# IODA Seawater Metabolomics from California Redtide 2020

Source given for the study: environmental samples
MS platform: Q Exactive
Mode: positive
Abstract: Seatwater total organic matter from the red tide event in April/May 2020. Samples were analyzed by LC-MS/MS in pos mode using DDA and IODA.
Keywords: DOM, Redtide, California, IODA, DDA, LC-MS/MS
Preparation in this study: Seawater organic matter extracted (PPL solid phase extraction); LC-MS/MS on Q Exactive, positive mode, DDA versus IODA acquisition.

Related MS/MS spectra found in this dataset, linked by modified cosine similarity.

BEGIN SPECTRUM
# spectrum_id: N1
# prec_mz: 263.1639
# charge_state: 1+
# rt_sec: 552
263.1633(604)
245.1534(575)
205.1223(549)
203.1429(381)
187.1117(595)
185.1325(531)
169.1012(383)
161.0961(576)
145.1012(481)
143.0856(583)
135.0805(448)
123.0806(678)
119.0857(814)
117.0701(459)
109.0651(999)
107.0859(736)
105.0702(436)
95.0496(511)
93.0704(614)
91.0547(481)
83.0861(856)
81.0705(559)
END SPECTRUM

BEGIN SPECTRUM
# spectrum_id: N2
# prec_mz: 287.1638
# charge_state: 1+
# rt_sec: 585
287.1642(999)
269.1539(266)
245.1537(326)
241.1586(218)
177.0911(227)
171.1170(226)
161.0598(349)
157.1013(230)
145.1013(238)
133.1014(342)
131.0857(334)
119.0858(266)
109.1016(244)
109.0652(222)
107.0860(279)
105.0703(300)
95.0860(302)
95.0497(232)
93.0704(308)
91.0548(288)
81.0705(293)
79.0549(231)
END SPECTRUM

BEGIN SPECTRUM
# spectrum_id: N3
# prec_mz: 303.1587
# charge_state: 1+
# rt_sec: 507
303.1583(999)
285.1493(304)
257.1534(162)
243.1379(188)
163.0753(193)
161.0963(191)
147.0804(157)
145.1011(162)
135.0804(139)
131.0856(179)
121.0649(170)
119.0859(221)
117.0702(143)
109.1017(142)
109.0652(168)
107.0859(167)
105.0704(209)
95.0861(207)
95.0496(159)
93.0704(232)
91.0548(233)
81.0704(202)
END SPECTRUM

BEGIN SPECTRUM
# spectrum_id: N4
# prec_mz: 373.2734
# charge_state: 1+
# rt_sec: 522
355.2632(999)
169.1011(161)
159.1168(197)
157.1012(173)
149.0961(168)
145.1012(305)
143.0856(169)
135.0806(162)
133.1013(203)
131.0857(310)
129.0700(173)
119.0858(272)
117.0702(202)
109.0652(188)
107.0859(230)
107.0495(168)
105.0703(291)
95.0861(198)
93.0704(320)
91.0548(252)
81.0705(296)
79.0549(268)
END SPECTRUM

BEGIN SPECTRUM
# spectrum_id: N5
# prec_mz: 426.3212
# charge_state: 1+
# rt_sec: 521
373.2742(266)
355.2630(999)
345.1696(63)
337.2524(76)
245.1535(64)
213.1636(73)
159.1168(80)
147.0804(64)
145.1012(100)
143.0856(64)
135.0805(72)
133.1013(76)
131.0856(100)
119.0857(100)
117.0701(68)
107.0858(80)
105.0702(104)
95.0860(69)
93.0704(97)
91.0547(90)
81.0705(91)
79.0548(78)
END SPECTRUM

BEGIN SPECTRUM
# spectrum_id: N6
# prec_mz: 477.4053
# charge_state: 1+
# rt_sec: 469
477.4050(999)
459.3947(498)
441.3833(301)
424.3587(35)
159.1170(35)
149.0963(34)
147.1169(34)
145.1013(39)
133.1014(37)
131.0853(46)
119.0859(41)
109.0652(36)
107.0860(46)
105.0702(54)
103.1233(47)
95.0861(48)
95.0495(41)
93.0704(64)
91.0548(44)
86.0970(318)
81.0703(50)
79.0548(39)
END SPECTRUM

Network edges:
N4 to N5: +53.0478, +H7NO2
N2 to N4: +86.1095, +C6H14
N4 to N6: +104.1319, +C5H16N2
N2 to N3: +15.9949, +O
N1 to N2: +23.9999, +C2

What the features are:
N5: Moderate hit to cholic acid, CC(CCC(=O)O)C1CCC2C3C(O)CC4CC(O)CCC4(C)C3CC(O)C12C; C24H40O5 as [M+NH4]+. The formula is firmer than the structure. Compound class: Lipids and lipid-like molecules / Steroids and steroid derivatives.
N4: The ion is C24H37O3+.
N2: The ion is C18H23O3+.
N6: Ion C29H53N2O3+, likely [M+H]+ of C29H52N2O3; structure open. Likely class: Steroids and steroid derivatives.
N3: The ion is C18H23O4+.
N1: The ion is C16H23O3+.
